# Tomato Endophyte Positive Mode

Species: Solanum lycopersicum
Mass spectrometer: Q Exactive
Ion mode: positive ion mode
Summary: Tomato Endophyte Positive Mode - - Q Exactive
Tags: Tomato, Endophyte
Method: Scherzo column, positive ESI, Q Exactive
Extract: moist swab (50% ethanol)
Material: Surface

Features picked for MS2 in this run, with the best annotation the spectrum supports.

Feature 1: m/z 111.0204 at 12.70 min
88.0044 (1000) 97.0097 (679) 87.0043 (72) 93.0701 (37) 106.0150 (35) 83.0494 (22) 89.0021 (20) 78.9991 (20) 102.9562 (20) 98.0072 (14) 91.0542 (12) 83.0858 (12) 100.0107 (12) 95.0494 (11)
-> No annotation.

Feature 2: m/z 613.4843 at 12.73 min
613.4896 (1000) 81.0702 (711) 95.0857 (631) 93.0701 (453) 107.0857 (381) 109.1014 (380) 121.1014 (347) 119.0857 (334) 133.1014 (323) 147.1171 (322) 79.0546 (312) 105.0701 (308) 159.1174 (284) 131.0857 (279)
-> [M+H]+ of DG 36:6, C39H64O5; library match, given at the level the spectrum supports. Only the total of carbons and double bonds is known. Class: diacylglycerol.
Assigned peaks: 79.0546 C6H7+; 81.0702 C6H9+; 93.0701 C7H9+; 95.0857 C7H11+; 105.0701 C8H9+; 107.0857 C8H11+; 109.1014 C8H13+; 119.0857 C9H11+; 121.1014 C9H13+; 131.0857 C10H11+; 133.1014 C10H13+; 147.1171 C11H15+; 159.1174 C12H15+; 613.4896 C39H65O5+ (precursor)

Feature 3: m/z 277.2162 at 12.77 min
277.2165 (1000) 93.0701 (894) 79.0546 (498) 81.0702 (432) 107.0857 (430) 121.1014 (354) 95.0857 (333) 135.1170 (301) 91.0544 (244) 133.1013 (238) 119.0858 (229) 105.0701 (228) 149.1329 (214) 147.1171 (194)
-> Ion formula C18H29O2+; adduct and structure open.
Assigned peaks: 79.0546 C6H7+; 81.0702 C6H9+; 91.0544 C7H7+; 93.0701 C7H9+; 95.0857 C7H11+; 105.0701 C8H9+; 107.0857 C8H11+; 119.0858 C9H11+; 121.1014 C9H13+; 133.1013 C10H13+; 135.1170 C10H15+; 147.1171 C11H15+; 149.1329 C11H17+; 277.2165 C18H29O2+ (precursor)

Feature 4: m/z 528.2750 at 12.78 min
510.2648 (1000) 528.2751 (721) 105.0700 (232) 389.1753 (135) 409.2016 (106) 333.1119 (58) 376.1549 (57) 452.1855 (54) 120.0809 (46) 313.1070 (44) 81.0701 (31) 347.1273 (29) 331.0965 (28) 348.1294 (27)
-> Level 4: C33H38NO5+.
Assigned peaks: 105.0700 C8H9+; 120.0809 C8H10N+; 313.1070 C18H17O5+; 333.1119 C21H17O4+; 376.1549 C23H22NO4+; 389.1753 C25H25O4+; 409.2016 C25H29O5+; 510.2648 C33H36NO4+ loss of H2O; 528.2751 C33H38NO5+ (precursor)

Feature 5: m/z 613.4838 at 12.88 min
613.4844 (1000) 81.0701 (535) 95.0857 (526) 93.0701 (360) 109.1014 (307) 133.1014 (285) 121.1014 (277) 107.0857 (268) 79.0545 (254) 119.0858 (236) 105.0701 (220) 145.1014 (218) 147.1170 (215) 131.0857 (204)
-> Likely formula C39H64O5 ([M+H]+, ion C39H65O5+). Likely class: Glycerolipids.
Assigned peaks: 79.0545 C6H7+; 81.0701 C6H9+; 93.0701 C7H9+; 95.0857 C7H11+; 105.0701 C8H9+; 107.0857 C8H11+; 109.1014 C8H13+; 119.0858 C9H11+; 121.1014 C9H13+; 131.0857 C10H11+; 133.1014 C10H13+; 145.1014 C11H13+; 147.1170 C11H15+; 613.4844 C39H65O5+ (precursor)

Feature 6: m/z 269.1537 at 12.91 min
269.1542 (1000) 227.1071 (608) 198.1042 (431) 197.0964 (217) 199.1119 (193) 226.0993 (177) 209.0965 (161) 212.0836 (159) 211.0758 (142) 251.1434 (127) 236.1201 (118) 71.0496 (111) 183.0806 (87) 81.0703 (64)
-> Ion formula C18H21O2+; adduct and structure open.
Assigned peaks: 71.0496 C4H7O+; 81.0703 C6H9+; 183.0806 C13H11O+ loss of C5H10O; 197.0964 C14H13O+ loss of C4H8O; 198.1042 C14H14O+•; 199.1119 C14H15O+ loss of C4H6O; 209.0965 C15H13O+ loss of C3H8O; 211.0758 C14H11O2+ loss of C4H10; 212.0836 C14H12O2+•; 226.0993 C15H14O2+•; 227.1071 C15H15O2+ loss of C3H6; 236.1201 C17H16O+•; 251.1434 C18H19O+ loss of H2O; 269.1542 C18H21O2+ (precursor)

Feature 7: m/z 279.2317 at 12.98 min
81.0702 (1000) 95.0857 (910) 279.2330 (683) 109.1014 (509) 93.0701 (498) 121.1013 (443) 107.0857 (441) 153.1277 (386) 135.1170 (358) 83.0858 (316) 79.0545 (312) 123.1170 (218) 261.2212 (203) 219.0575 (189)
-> Ion formula C18H31O2+; adduct and structure open. Likely class: Fatty Acyls.
Assigned peaks: 79.0545 C6H7+; 81.0702 C6H9+; 83.0858 C6H11+; 93.0701 C7H9+; 95.0857 C7H11+; 107.0857 C8H11+; 109.1014 C8H13+; 121.1013 C9H13+; 123.1170 C9H15+; 135.1170 C10H15+; 153.1277 C10H17O+; 261.2212 C18H29O+ loss of H2O; 279.2330 C18H31O2+ (precursor)

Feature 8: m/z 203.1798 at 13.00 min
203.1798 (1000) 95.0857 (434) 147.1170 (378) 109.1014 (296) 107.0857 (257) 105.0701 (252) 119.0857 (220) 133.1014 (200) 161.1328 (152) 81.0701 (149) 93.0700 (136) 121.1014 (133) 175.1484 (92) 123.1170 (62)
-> Ion formula C15H23+; adduct and structure open.
Assigned peaks: 81.0701 C6H9+; 93.0700 C7H9+; 95.0857 C7H11+; 105.0701 C8H9+ loss of C7H14; 107.0857 C8H11+ loss of C7H12; 109.1014 C8H13+ loss of C7H10; 119.0857 C9H11+ loss of C6H12; 121.1014 C9H13+ loss of C6H10; 123.1170 C9H15+ loss of C6H8; 133.1014 C10H13+ loss of C5H10; 147.1170 C11H15+ loss of C4H8; 161.1328 C12H17+ loss of C3H6; 175.1484 C13H19+ loss of C2H4; 203.1798 C15H23+ (precursor)

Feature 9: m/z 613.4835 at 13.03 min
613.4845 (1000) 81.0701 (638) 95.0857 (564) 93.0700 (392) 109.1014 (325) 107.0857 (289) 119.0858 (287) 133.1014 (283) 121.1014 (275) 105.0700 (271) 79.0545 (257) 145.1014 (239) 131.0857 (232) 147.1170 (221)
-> Likely formula C39H64O5 ([M+H]+, ion C39H65O5+). Likely class: Glycerolipids.
Assigned peaks: 79.0545 C6H7+; 81.0701 C6H9+; 93.0700 C7H9+; 95.0857 C7H11+; 105.0700 C8H9+; 107.0857 C8H11+; 109.1014 C8H13+; 119.0858 C9H11+; 121.1014 C9H13+; 131.0857 C10H11+; 133.1014 C10H13+; 145.1014 C11H13+; 147.1170 C11H15+; 613.4845 C39H65O5+ (precursor)

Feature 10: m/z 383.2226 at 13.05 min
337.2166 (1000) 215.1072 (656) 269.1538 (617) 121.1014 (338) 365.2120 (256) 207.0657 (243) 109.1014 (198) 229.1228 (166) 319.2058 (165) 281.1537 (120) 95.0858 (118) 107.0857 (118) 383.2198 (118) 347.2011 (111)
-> The ion is best explained as C24H31O4+.
Assigned peaks: 95.0858 C7H11+; 107.0857 C8H11+; 109.1014 C8H13+; 121.1014 C9H13+; 207.0657 C11H11O4+; 215.1072 C14H15O2+; 229.1228 C15H17O2+; 269.1538 C18H21O2+; 281.1537 C19H21O2+; 319.2058 C23H27O+ loss of CH2O2 + H2O; 337.2166 C23H29O2+ loss of CH2O2; 347.2011 C24H27O2+ loss of 2 H2O; 365.2120 C24H29O3+ loss of H2O; 383.2198 C24H31O4+ (precursor)

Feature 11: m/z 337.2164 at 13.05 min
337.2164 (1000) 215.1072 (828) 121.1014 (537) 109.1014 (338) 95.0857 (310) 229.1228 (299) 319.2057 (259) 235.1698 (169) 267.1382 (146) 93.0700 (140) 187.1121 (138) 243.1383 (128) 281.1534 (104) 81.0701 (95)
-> Ion formula C23H29O2+; adduct and structure open.
Assigned peaks: 81.0701 C6H9+; 93.0700 C7H9+; 95.0857 C7H11+; 109.1014 C8H13+; 121.1014 C9H13+; 187.1121 C13H15O+; 215.1072 C14H15O2+; 229.1228 C15H17O2+; 235.1698 C15H23O2+; 243.1383 C16H19O2+ loss of C7H10; 267.1382 C18H19O2+ loss of C5H10; 281.1534 C19H21O2+ loss of C4H8; 319.2057 C23H27O+ loss of H2O; 337.2164 C23H29O2+ (precursor)

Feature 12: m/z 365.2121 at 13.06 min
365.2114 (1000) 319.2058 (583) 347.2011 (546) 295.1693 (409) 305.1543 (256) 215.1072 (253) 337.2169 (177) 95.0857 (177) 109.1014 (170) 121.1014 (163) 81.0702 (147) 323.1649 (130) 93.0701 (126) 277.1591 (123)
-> Tentative composition C24H29O3+.
Assigned peaks: 81.0702 C6H9+; 93.0701 C7H9+; 95.0857 C7H11+; 109.1014 C8H13+; 121.1014 C9H13+; 215.1072 C14H15O2+; 277.1591 C20H21O+ loss of C4H8O2; 295.1693 C20H23O2+ loss of C4H6O; 305.1543 C21H21O2+ loss of C3H8O; 319.2058 C23H27O+ loss of CH2O2; 323.1649 C21H23O3+ loss of C3H6; 337.2169 C23H29O2+ loss of CO; 347.2011 C24H27O2+ loss of H2O; 365.2114 C24H29O3+ (precursor)
